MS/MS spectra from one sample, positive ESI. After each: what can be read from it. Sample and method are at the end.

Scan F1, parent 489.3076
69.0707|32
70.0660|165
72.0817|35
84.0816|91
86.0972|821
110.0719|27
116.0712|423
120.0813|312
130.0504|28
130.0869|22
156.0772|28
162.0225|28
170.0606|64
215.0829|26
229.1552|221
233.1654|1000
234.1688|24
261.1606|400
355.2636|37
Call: C26H41N4O5+; most likely C26H40N4O5 as [M+H]+. No structure assigned. Likely class: Polypeptides. Confidence 0.97. tR 10.9 min.
Fragment ions: 261.1606: C15H21N2O2+ | 233.1654: C14H21N2O+ | 229.1552: C11H21N2O3+ | 170.0606: C11H8NO+ | 120.0813: C8H10N+ | 116.0712: C5H10NO2+ | 86.0972: C5H12N+ | 84.0816: C5H10N+ | 70.0660: C4H8N+
Ranked candidates for C26H40N4O5 [M+H]+: CCC(C)C(N)C(=O)NC(Cc1ccccc1)C(=O)NC(C(=O)N1CCCC1C(=O)O)C(C)CC (in silico) (0.09) | CCC(C)C(N)C(=O)NC(Cc1ccccc1)C(=O)NC(CC(C)C)C(=O)N1CCCC1C(=O)O (in silico) (0.03) | CCC(C)C(NC(=O)C(Cc1ccccc1)NC(=O)C(N)CC(C)C)C(=O)N1CCCC1C(=O)O (in silico) (0.03) | something else (0.85)

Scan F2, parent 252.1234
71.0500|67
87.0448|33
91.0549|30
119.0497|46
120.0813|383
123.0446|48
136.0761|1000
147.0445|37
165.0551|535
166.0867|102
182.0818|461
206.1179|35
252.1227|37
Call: [M+H]+, C13H17NO4, C(=O)(CCC)NC(Cc1ccc(O)cc1)C(=O)O, Tyr-C4:0 [level 2]. tR 10.9 min.
Fragment ions: 252.1227: precursor | 206.1179: C12H16NO2+ loss of CH2O2 | 182.0818: C9H12NO3+ from *NC(Cc1ccc(O)cc1)C(=O)O | 166.0867: C9H12NO2+ loss of C4H6O2 | 165.0551: C9H9O3+ from *C(Cc1ccc(O)cc1)C(=O)O | 147.0445: C9H7O2+ | 136.0761: C8H10NO+ tyrosine immonium | 123.0446: C7H7O2+ | 120.0813: C8H10N+ phenylalanine immonium | 119.0497: C8H7O+ | 91.0549: C7H7+ benzyl/tropylium | 87.0448: C4H7O2+ | 71.0500: C4H7O+ from *C(=O)CCC

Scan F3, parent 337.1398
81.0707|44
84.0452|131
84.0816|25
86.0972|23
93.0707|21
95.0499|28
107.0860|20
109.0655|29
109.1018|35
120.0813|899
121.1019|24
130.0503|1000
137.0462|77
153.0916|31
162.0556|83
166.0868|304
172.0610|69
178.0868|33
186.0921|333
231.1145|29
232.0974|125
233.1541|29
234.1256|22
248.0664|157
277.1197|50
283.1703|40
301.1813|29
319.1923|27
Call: C16H21N2O6+; most likely C16H20N2O6 as [M+H]+. No structure assigned. Likely class: Carboxylic acids and derivatives. Confidence 0.96. tR 10.9 min.
Fragment ions: 277.1197: C14H17N2O4+ loss of C2H4O2 | 232.0974: C13H14NO3+ | 186.0921: C12H12NO+ | 172.0610: C7H10NO4+ | 166.0868: C9H12NO2+ | 162.0556: C9H8NO2+ | 130.0503: C5H8NO3+ | 120.0813: C8H10N+ | 84.0452: C4H6NO+ | 81.0707: C6H9+
Ranked candidates for C16H20N2O6 [M+H]+: CC(=O)NC(CCC(=O)NC(Cc1ccccc1)C(=O)O)C(=O)O (in silico) (0.19) | something else (0.81)

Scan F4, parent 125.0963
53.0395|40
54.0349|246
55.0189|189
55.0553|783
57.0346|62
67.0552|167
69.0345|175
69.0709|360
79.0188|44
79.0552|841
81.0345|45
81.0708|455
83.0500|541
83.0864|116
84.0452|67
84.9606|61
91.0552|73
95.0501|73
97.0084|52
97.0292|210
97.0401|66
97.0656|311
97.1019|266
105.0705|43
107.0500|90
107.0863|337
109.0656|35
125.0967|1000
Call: Composition C8H13O+; not identified further. Confidence 0.99. tR 10.9 min.
Fragment ions: 125.0967: precursor | 109.0656: C7H9O+ loss of CH4 | 107.0863: C8H11+ loss of H2O | 97.1019: C7H13+ loss of CO | 97.0656: C6H9O+ loss of C2H4 | 95.0501: C6H7O+ loss of C2H6 | 91.0552: C7H7+ loss of CH6O | 83.0864: C6H11+ loss of C2H2O | 83.0500: C5H7O+ loss of C3H6 | 81.0708: C6H9+ loss of C2H4O | 81.0345: C5H5O+ loss of C3H8 | 79.0552: C6H7+ loss of C2H6O | 69.0709: C5H9+ loss of C3H4O | 69.0345: C4H5O+ loss of C4H8 | 67.0552: C5H7+ loss of C3H6O | 57.0346: C3H5O+ loss of C5H8 | 55.0553: C4H7+ loss of C4H6O | 55.0189: C3H3O+ loss of C5H10 | 53.0395: C4H5+ loss of C4H8O

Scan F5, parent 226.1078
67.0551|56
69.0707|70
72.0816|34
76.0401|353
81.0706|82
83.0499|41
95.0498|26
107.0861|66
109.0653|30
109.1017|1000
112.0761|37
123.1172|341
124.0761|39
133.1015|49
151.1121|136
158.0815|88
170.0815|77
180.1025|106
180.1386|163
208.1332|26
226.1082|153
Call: Tentative composition C11H16NO4+. Confidence 0.90. tR 10.9 min.
Fragment ions: 226.1082: precursor | 180.1025: C10H14NO2+ loss of CH2O2 | 170.0815: C8H12NO3+ loss of C3H4O | 158.0815: C7H12NO3+ loss of C4H4O | 151.1121: C10H15O+ loss of CHNO3 | 133.1015: C10H13+ loss of CH3NO4 | 123.1172: C9H15+ | 109.1017: C8H13+ | 107.0861: C8H11+ | 83.0499: C5H7O+ | 81.0706: C6H9+ | 76.0401: C2H6NO2+ | 69.0707: C5H9+ | 67.0551: C5H7+

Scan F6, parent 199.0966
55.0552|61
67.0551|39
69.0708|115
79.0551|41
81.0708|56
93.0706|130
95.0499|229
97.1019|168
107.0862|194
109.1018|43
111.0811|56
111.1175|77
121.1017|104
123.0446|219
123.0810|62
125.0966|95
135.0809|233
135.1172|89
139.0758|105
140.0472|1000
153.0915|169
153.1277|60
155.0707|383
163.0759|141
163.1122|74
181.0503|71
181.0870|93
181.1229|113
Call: C10H15O4+; most likely C10H14O4 as [M+H]+. No structure assigned. Confidence 0.87. tR 10.9 min.
Fragment ions: 181.0870: C10H13O3+ loss of H2O | 163.0759: C10H11O2+ loss of 2 H2O | 155.0707: C8H11O3+ loss of C2H4O | 153.0915: C9H13O2+ loss of CH2O2 | 140.0472: C7H8O3+• | 139.0758: C8H11O2+ loss of C2H4O2 | 135.0809: C9H11O+ loss of CH2O2 + H2O | 125.0966: C8H13O+ loss of C2H2O3 | 123.0810: C8H11O+ loss of C2H4O3 | 123.0446: C7H7O2+ loss of C3H8O2 | 121.1017: C9H13+ loss of CH2O4 | 111.1175: C8H15+ loss of C2O4 | 111.0811: C7H11O+ loss of C3H4O3 | 109.1018: C8H13+ loss of C2H2O4 | 107.0862: C8H11+ loss of C2H4O4 | 97.1019: C7H13+ | 95.0499: C6H7O+ | 93.0706: C7H9+ | 81.0708: C6H9+ | 79.0551: C6H7+ | 69.0708: C5H9+ | 55.0552: C4H7+

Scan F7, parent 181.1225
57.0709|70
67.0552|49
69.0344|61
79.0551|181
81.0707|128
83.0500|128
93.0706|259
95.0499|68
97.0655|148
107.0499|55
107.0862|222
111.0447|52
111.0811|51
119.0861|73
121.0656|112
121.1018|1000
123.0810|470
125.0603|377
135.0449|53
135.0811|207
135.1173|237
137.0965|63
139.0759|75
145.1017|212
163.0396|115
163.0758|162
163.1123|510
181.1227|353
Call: Composition C11H17O2+; not identified further. Confidence 1.00. tR 10.9 min.
Fragment ions: 181.1227: precursor | 163.1123: C11H15O+ loss of H2O | 145.1017: C11H13+ loss of 2 H2O | 139.0759: C8H11O2+ loss of C3H6 | 137.0965: C9H13O+ loss of C2H4O | 135.1173: C10H15+ loss of CH2O2 | 135.0811: C9H11O+ loss of C2H6O | 125.0603: C7H9O2+ loss of C4H8 | 123.0810: C8H11O+ loss of C3H6O | 121.1018: C9H13+ loss of C2H4O2 | 121.0656: C8H9O+ loss of C3H8O | 119.0861: C9H11+ loss of C2H6O2 | 111.0811: C7H11O+ loss of C4H6O | 111.0447: C6H7O2+ loss of C5H10 | 107.0862: C8H11+ loss of C3H6O2 | 107.0499: C7H7O+ loss of C4H10O | 97.0655: C6H9O+ loss of C5H8O | 95.0499: C6H7O+ loss of C5H10O | 93.0706: C7H9+ loss of C4H8O2 | 83.0500: C5H7O+ loss of C6H10O | 81.0707: C6H9+ | 79.0551: C6H7+ | 69.0344: C4H5O+ | 67.0552: C5H7+ | 57.0709: C4H9+

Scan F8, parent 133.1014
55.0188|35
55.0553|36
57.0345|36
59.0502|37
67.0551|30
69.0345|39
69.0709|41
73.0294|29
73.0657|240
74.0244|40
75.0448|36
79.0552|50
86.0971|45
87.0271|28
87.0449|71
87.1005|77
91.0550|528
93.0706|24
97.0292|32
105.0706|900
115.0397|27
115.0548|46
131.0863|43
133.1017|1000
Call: Composition C10H13+; not identified further. Confidence 1.00. tR 10.9 min.
Fragment ions: 133.1017: precursor | 105.0706: C8H9+ loss of C2H4 | 91.0550: C7H7+ loss of C3H6 | 79.0552: C6H7+ loss of C4H6 | 69.0709: C5H9+ loss of C5H4 | 55.0553: C4H7+ loss of C6H6

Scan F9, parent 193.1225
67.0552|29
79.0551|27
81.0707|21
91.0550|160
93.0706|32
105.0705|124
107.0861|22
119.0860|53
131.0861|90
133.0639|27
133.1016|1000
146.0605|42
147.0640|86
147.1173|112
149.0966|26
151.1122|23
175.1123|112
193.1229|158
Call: Composition C12H17O2+; not identified further. Confidence 1.00. tR 10.9 min.
Fragment ions: 193.1229: precursor | 175.1123: C12H15O+ loss of H2O | 147.1173: C11H15+ loss of CH2O2 | 133.1016: C10H13+ loss of C2H4O2 | 131.0861: C10H11+ loss of C2H6O2 | 119.0860: C9H11+ loss of C3H6O2 | 105.0705: C8H9+ loss of C4H8O2 | 91.0550: C7H7+

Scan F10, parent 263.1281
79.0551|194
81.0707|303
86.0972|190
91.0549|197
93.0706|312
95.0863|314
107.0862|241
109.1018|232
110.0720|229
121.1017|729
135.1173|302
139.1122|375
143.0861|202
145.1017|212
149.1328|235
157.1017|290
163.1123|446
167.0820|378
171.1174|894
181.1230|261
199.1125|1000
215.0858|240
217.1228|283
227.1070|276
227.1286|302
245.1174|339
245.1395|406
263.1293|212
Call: Level 4: C15H19O4+. tR 10.9 min.
Fragment ions: 263.1293: precursor | 245.1174: C15H17O3+ loss of H2O | 227.1070: C15H15O2+ loss of 2 H2O | 217.1228: C14H17O2+ loss of CH2O2 | 199.1125: C14H15O+ loss of CH2O2 + H2O | 181.1230: C11H17O2+ loss of C4H2O2 | 171.1174: C13H15+ loss of C2H4O4 | 163.1123: C11H15O+ | 157.1017: C12H13+ | 149.1328: C11H17+ | 145.1017: C11H13+ | 143.0861: C11H11+ | 139.1122: C9H15O+ | 135.1173: C10H15+ | 121.1017: C9H13+ | 109.1018: C8H13+ | 107.0862: C8H11+ | 95.0863: C7H11+ | 93.0706: C7H9+ | 91.0549: C7H7+ | 81.0707: C6H9+ | 79.0551: C6H7+

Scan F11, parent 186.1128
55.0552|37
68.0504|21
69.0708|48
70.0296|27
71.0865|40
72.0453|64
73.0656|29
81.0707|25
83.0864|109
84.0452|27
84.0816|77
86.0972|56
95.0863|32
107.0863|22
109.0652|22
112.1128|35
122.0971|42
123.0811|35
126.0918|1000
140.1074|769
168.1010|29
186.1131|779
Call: Composition C9H16NO3+; not identified further. Another ion of the same compound would help confirm this. Confidence 0.93. tR 10.9 min.
Fragment ions: 186.1131: precursor | 83.0864: C6H11+ | 69.0708: C5H9+

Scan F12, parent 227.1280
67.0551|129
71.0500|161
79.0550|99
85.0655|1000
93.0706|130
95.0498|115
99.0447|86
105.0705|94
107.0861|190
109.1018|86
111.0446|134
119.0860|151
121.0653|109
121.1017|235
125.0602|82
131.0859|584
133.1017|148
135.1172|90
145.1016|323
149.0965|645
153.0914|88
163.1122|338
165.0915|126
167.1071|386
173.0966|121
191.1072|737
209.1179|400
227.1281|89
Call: Composition C12H19O4+; not identified further. Likely class: Fatty Acyls. Confidence 1.00. tR 10.9 min.
Fragment ions: 227.1281: precursor | 209.1179: C12H17O3+ loss of H2O | 191.1072: C12H15O2+ loss of 2 H2O | 173.0966: C12H13O+ loss of 3 H2O | 167.1071: C10H15O2+ loss of C2H4O2 | 165.0915: C10H13O2+ loss of C2H6O2 | 163.1122: C11H15O+ loss of CH2O2 + H2O | 153.0914: C9H13O2+ loss of C3H6O2 | 149.0965: C10H13O+ loss of C2H6O3 | 145.1016: C11H13+ loss of CH6O4 | 135.1172: C10H15+ loss of C2H4O4 | 133.1017: C10H13+ loss of C2H6O4 | 131.0859: C10H11+ loss of C2H8O4 | 125.0602: C7H9O2+ | 121.1017: C9H13+ | 121.0653: C8H9O+ | 119.0860: C9H11+ | 111.0446: C6H7O2+ | 109.1018: C8H13+ | 107.0861: C8H11+ | 105.0705: C8H9+ | 99.0447: C5H7O2+ | 95.0498: C6H7O+ | 93.0706: C7H9+ | 85.0655: C5H9O+ | 79.0550: C6H7+ | 71.0500: C4H7O+ | 67.0551: C5H7+

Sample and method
Source: Mus musculus
MS platform: Q-Exactive
Study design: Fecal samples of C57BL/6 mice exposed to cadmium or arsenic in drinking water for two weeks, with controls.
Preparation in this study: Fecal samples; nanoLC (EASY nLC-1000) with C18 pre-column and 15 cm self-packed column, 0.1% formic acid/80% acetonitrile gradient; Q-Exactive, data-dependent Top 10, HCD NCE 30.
Sample: strain: C57BL/6; medium: drinking water; time: 2 weeks exposure; method: nanoLC Q-Exactive positive DDA; material: feces
Study: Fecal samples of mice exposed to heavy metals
